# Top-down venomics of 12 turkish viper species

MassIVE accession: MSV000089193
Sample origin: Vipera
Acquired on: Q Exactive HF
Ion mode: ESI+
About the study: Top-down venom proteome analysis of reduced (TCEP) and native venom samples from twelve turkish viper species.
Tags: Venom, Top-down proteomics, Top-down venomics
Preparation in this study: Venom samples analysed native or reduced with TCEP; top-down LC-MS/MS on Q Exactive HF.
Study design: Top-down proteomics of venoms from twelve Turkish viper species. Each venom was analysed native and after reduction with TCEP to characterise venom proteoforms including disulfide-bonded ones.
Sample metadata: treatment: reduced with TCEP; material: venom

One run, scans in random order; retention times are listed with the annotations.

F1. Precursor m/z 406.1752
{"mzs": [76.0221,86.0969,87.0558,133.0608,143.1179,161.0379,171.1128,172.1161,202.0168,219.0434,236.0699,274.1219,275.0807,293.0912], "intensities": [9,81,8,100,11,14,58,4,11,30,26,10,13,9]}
C15H28N5O6S+; most likely C15H27N5O6S as [M+H]+. No structure assigned. Likely class: Polypeptides. Estimated probability 1.00. It comes off at 3.08 min.
Fragment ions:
m/z 293.0912 C9H17N4O5S+
m/z 275.0807 C9H15N4O4S+
m/z 274.1219 C11H20N3O3S+
m/z 236.0699 C7H14N3O4S+
m/z 171.1128 C8H15N2O2+
m/z 161.0379 C5H9N2O2S+
m/z 143.1179 C7H15N2O+
m/z 133.0608 C4H9N2O3+
m/z 87.0558 C3H7N2O+
m/z 86.0969 C5H12N+
m/z 76.0221 C2H6NS+

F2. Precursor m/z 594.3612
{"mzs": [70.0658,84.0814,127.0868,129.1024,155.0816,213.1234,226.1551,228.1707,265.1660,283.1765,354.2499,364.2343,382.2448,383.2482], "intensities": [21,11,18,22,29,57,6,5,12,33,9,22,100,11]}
C28H48N7O7+; most likely C28H47N7O7 as [M+H]+. No structure assigned. Likely class: Polypeptides. Estimated probability 1.00. It comes off at 3.51 min.
Fragment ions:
m/z 382.2448 C18H32N5O4+
m/z 228.1707 C11H22N3O2+
m/z 226.1551 C11H20N3O2+
m/z 213.1234 C10H17N2O3+
m/z 155.0816 C7H11N2O2+
m/z 129.1024 C6H13N2O+
m/z 127.0868 C6H11N2O+
m/z 84.0814 C5H10N+
m/z 70.0658 C4H8N+
Ranked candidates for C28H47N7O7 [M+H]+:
CC(C)C(NC(=O)C(CCCCN)NC(=O)C1CCCN1C(=O)CN)C(=O)N1CCCC1C(=O)N1CCCC1C(=O)O (in silico): 18%
not listed: 82%

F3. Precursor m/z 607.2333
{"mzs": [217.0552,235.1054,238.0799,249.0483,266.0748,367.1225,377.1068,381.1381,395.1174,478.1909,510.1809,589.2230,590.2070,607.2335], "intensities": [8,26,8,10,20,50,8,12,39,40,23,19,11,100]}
C24H36N6NaO11+; most likely C24H36N6O11 as [M+Na]+. No structure assigned. Likely class: Polypeptides. This ion alone may not settle the call. Estimated probability 0.92. It comes off at 2.72 min.
Fragment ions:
m/z 607.2335 C24H36N6NaO11+ (precursor)
m/z 590.2070 C24H33N5NaO11+ (NH3 lost)
m/z 589.2230 C24H34N6NaO10+ (H2O lost)
m/z 510.1809 C19H29N5NaO10+ (C5H7NO lost)
m/z 478.1909 C19H29N5NaO8+

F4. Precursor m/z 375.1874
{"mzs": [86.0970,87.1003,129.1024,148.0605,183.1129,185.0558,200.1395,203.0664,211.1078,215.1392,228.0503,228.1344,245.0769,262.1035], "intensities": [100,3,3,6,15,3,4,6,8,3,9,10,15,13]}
C15H27N4O7+; most likely C15H26N4O7 as [M+H]+. No structure assigned. Estimated probability 0.95. It comes off at 2.53 min.
Fragment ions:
m/z 262.1035 C9H16N3O6+
m/z 245.0769 C9H13N2O6+
m/z 228.1344 C10H18N3O3+
m/z 228.0503 C9H10NO6+
m/z 211.1078 C10H15N2O3+
m/z 203.0664 C7H11N2O5+
m/z 200.1395 C9H18N3O2+
m/z 183.1129 C9H15N2O2+
m/z 148.0605 C5H10NO4+
m/z 86.0970 C5H12N+

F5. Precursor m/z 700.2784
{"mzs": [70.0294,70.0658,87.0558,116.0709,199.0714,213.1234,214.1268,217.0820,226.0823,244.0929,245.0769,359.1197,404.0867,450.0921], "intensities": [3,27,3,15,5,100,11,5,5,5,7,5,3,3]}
C28H42N7O14+; most likely C28H41N7O14 as [M+H]+. No structure assigned. Likely class: Polypeptides. Estimated probability 0.94. It comes off at 3.09 min.
Fragment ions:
m/z 245.0769 C9H13N2O6+
m/z 244.0929 C9H14N3O5+
m/z 226.0823 C9H12N3O4+
m/z 217.0820 C8H13N2O5+
m/z 213.1234 C10H17N2O3+
m/z 199.0714 C8H11N2O4+
m/z 116.0709 C5H10NO2+
m/z 70.0658 C4H8N+
Ranked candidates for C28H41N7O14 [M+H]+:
NC(=O)CC(NC(=O)C(CCC(=O)O)NC(=O)C(N)CC(=O)O)C(=O)NC(CCC(=O)O)C(=O)N1CCCC1C(=O)N1CCCC1C(=O)O (in silico): 14%
not listed: 86%

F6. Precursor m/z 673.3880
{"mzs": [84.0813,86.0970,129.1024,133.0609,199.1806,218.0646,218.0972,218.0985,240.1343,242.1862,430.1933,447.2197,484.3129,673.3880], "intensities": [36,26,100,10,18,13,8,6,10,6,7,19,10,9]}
C29H53N8O10+; most likely C29H52N8O10 as [M+H]+. No structure assigned. Likely class: Carboxylic acids and derivatives. Estimated probability 0.98. It comes off at 3.12 min.
Fragment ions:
m/z 673.3880 C29H53N8O10+ (precursor)
m/z 447.2197 C17H31N6O8+
m/z 242.1862 C12H24N3O2+
m/z 240.1343 C11H18N3O3+
m/z 218.0972 C16H12N+
m/z 199.1806 C11H23N2O+
m/z 133.0609 C4H9N2O3+
m/z 129.1024 C6H13N2O+
m/z 86.0970 C5H12N+
m/z 84.0813 C5H10N+

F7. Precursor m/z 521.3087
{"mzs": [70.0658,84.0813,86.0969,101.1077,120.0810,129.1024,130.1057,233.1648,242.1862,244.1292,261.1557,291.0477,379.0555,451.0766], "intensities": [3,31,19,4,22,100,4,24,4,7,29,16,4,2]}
C25H41N6O6+; most likely C25H40N6O6 as [M+H]+. No structure assigned. Likely class: Polypeptides. Estimated probability 0.98. It comes off at 3.41 min.
Fragment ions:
m/z 261.1557 C10H21N4O4+
m/z 244.1292 C10H18N3O4+
m/z 233.1648 C14H21N2O+
m/z 129.1024 C6H13N2O+
m/z 120.0810 C8H10N+
m/z 101.1077 C5H13N2+
m/z 86.0969 C5H12N+
m/z 84.0813 C5H10N+

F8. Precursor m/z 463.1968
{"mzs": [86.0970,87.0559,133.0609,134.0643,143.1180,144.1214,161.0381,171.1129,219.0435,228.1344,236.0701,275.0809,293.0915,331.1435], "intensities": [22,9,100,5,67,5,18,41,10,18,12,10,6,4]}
C17H31N6O7S+; most likely C17H30N6O7S as [M+H]+. No structure assigned. Likely class: Polypeptides. Estimated probability 1.00. It comes off at 4.02 min.
Fragment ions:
m/z 331.1435 C13H23N4O4S+
m/z 293.0915 C9H17N4O5S+
m/z 275.0809 C9H15N4O4S+
m/z 228.1344 C10H18N3O3+
m/z 219.0435 C7H11N2O4S+
m/z 171.1129 C8H15N2O2+
m/z 161.0381 C5H9N2O2S+
m/z 143.1180 C7H15N2O+
m/z 133.0609 C4H9N2O3+
m/z 87.0559 C3H7N2O+
m/z 86.0970 C5H12N+

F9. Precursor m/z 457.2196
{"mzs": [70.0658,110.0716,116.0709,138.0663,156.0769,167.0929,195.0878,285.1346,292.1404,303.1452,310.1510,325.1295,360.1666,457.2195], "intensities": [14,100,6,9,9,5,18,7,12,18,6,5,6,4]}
C22H29N6O5+; most likely C22H28N6O5 as [M+H]+. No structure assigned. Likely class: Polypeptides. Estimated probability 1.00. It comes off at 4.30 min.
Fragment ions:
m/z 457.2195 C22H29N6O5+ (precursor)
m/z 360.1666 C17H22N5O4+ (C5H7NO lost)
m/z 325.1295 C17H17N4O3+
m/z 310.1510 C13H20N5O4+
m/z 303.1452 C15H19N4O3+
m/z 292.1404 C13H18N5O3+
m/z 285.1346 C15H17N4O2+
m/z 195.0878 C8H11N4O2+
m/z 156.0769 C6H10N3O2+
m/z 138.0663 C6H8N3O+
m/z 116.0709 C5H10NO2+
m/z 110.0716 C5H8N3+
m/z 70.0658 C4H8N+
Ranked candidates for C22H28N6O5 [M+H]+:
O=C(CNC(=O)C1CCCN1)NC(Cc1cnc[nH]1)C(=O)NC(Cc1ccccc1)C(=O)O (in silico): 19%
not listed: 81%

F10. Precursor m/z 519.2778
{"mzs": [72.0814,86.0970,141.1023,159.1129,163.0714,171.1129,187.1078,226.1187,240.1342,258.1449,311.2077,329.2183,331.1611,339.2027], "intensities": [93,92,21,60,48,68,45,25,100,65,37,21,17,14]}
C21H39N6O9+; most likely C21H38N6O9 as [M+H]+. No structure assigned. Likely class: Polypeptides. Estimated probability 0.99. It comes off at 4.07 min.
Fragment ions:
m/z 331.1611 C13H23N4O6+
m/z 329.2183 C15H29N4O4+
m/z 258.1449 C11H20N3O4+
m/z 240.1342 C11H18N3O3+
m/z 226.1187 C10H16N3O3+
m/z 187.1078 C8H15N2O3+
m/z 171.1129 C8H15N2O2+
m/z 163.0714 C5H11N2O4+
m/z 159.1129 C7H15N2O2+
m/z 141.1023 C7H13N2O+
m/z 86.0970 C5H12N+
m/z 72.0814 C4H10N+

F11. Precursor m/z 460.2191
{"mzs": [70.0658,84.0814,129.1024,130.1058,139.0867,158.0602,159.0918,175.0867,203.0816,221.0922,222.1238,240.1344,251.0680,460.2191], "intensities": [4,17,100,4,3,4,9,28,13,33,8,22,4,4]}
Composition C22H30N5O6+; not identified further. Likely class: Carboxylic acids and derivatives. Estimated probability 0.92. It comes off at 2.54 min.
Fragment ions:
m/z 460.2191 C22H30N5O6+ (precursor)
m/z 251.0680 C11H11N2O5+
m/z 240.1344 C11H18N3O3+
m/z 222.1238 C11H16N3O2+
m/z 221.0922 C11H13N2O3+
m/z 203.0816 C11H11N2O2+
m/z 175.0867 C10H11N2O+
m/z 159.0918 C10H11N2+
m/z 158.0602 C10H8NO+
m/z 129.1024 C6H13N2O+
m/z 84.0814 C5H10N+
m/z 70.0658 C4H8N+

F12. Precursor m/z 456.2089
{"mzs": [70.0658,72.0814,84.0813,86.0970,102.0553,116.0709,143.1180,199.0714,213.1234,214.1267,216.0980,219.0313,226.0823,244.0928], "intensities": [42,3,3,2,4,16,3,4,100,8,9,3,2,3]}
Composition C19H30N5O8+; not identified further. Estimated probability 0.98. It comes off at 2.87 min.
Fragment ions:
m/z 216.0980 C8H14N3O4+
m/z 213.1234 C10H17N2O3+
m/z 116.0709 C5H10NO2+
m/z 102.0553 C4H8NO2+
m/z 70.0658 C4H8N+

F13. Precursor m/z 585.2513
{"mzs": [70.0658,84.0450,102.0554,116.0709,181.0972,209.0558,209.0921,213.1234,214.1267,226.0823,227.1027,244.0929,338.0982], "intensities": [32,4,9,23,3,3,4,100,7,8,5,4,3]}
C24H37N6O11+; most likely C24H36N6O11 as [M+H]+. No structure assigned. Likely class: Polypeptides. Estimated probability 0.99. It comes off at 2.65 min.
Fragment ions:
m/z 244.0929 C9H14N3O5+
m/z 227.1027 C10H15N2O4+
m/z 226.0823 C9H12N3O4+
m/z 213.1234 C10H17N2O3+
m/z 209.0921 C10H13N2O3+
m/z 116.0709 C5H10NO2+
m/z 102.0554 C4H8NO2+
m/z 84.0450 C4H6NO+
m/z 70.0658 C4H8N+
Ranked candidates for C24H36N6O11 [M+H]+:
NC(=O)CC(NC(=O)C(N)CCC(=O)O)C(=O)NC(CCC(=O)O)C(=O)N1CCCC1C(=O)N1CCCC1C(=O)O (in silico): 20%
not listed: 80%
